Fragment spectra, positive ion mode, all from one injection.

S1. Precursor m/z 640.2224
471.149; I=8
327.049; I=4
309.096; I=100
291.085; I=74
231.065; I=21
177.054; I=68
C29H38NO15+; most likely C29H34O15 as [M+NH4]+. No structure assigned. Class: Organooxygen compounds. Retention time: 7.6 min.

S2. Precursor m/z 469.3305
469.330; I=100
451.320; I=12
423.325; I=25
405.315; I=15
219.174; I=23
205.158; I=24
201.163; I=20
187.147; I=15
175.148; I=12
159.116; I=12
Level 3: related to the [M+H]+ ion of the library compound, C=C(C)C1CCC2(C(=O)O)CCC3(C)C(CCC4C5(C)CCC(=O)C(C)(C)C5C(O)CC43C)C12, with -H2 (-2.0157 Da). Ion C30H45O4+, neutral C30H44O4. The scaffold is a hypothesis. Retention time: 8.0 min.

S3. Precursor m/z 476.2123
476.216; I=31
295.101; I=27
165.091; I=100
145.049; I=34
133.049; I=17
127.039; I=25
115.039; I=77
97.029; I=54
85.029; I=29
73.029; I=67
C21H34NO11+; most likely C21H30O11 as [M+NH4]+. No structure assigned. Class: Organooxygen compounds. Retention time: 7.7 min.
Candidates for C21H30O11 [M+NH4]+, with the chance of each: Gein, C=CCc1ccc(OC2OC(COC3OCC(O)C(O)C3O)C(O)C(O)C2O)c(OC)c1 0.44; none of these 0.56

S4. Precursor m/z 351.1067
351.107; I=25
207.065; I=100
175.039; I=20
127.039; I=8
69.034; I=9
Ion formula C17H19O8+; adduct and structure open. Retention time: 7.7 min.

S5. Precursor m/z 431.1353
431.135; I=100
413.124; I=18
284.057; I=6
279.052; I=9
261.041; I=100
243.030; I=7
Unassigned. Retention time: 7.8 min.

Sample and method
Organism or sample type: Solanum cladotrichum
Mass spectrometer: Q Exactive Plus
Preparation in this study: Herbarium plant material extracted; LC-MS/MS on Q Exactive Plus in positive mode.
Sample: material: herbarium plant specimen; method: positive mode, Q Exactive Plus
Data set: RFA Herbarium Solanum samples 2018
Accession: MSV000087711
